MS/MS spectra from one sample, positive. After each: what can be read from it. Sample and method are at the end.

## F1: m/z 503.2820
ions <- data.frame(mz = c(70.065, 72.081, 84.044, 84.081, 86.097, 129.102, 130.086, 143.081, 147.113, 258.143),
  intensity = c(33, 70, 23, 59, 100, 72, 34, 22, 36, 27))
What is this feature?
Composition C21H39N6O8+; not identified further. This ion alone may not settle the call. tR 26 s.
Peak assignments: 258.143 C9H18N6O3+•; 147.113 C6H15N2O2+; 143.081 C6H11N2O2+; 130.086 C6H12NO2+; 86.097 C5H12N+; 84.081 C5H10N+; 84.044 C4H6NO+; 72.081 C4H10N+; 70.065 C4H8N+

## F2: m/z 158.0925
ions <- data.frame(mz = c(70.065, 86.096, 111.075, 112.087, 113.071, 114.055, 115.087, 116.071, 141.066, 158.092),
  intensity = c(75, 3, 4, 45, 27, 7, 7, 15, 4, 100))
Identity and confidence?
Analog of Arginine (N=C(N)NCCCC(N)C(=O)O); mass difference -17.0265, -H3N. (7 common, 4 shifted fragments) Ion formula C6H12N3O2+. The link is tentative. tR 15 s.
Peak assignments: 158.092 C6H12N3O2+ (precursor); 141.066 C6H9N2O2+; 116.071 C5H10NO2+; 115.087 C5H11N2O+; 113.071 C5H9N2O+; 112.087 C5H10N3+; 70.065 C4H8N+

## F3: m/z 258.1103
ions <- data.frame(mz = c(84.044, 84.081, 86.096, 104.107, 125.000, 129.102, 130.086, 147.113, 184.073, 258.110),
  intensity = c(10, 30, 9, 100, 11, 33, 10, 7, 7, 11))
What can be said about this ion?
Composition C8H21NO6P+; not identified further. tR 14 s.
Peak assignments: 258.110 C8H21NO6P+ (precursor); 184.073 C5H15NO4P+; 130.086 C6H12NO2+; 125.000 C2H6O4P+; 104.107 C5H14NO+; 86.096 C5H12N+; 84.081 C5H10N+; 84.044 C4H6NO+

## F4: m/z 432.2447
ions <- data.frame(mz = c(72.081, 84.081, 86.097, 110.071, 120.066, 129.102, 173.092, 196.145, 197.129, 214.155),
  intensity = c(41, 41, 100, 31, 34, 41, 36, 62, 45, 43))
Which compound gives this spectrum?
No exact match. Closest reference: glutaminylleucyllysine, CC(C)CC(NC(=O)C(N)CCC(N)=O)C(=O)NC(CCCCN)C(=O)O ([M+H]+ 388.2554), shifted by +43.9898 (+CO2). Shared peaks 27, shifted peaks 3. Formula C18H33N5O7, [M+H]+. The scaffold is a hypothesis. tR 31 s.
Peak assignments: 214.155 C10H20N3O2+; 197.129 C10H17N2O2+; 196.145 C10H18N3O+; 173.092 C7H13N2O3+; 110.071 C5H8N3+; 86.097 C5H12N+; 84.081 C5H10N+; 72.081 C4H10N+

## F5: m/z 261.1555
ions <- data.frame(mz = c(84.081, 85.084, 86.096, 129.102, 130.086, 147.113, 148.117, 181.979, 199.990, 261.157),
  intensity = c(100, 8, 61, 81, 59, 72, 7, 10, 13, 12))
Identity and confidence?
Ion C10H21N4O4+, likely [M+H]+ of C10H20N4O4; structure open. tR 17 s.
Possible structures for C10H20N4O4 [M+H]+ (probability): Asparaginyl-Lysine, NCCCCC(NC(=O)C(N)CC(N)=O)C(=O)O 26%; glycylglycyllysine, NCCCCC(NC(=O)CNC(=O)CN)C(=O)O 4%; none of these 70%
Peak assignments: 261.157 C10H21N4O4+ (precursor); 147.113 C6H15N2O2+; 130.086 C6H12NO2+; 86.096 C5H12N+; 84.081 C5H10N+

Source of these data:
Species: Mus musculus
MS platform: Q Exactive
Run details: material: colon; extract: methanol-water (1:1); method: reverse phase C18, positive ESI, Q Exactive
Project: ABX 3D Mouse Plates 1-16
Keywords: 3DMouse
MassIVE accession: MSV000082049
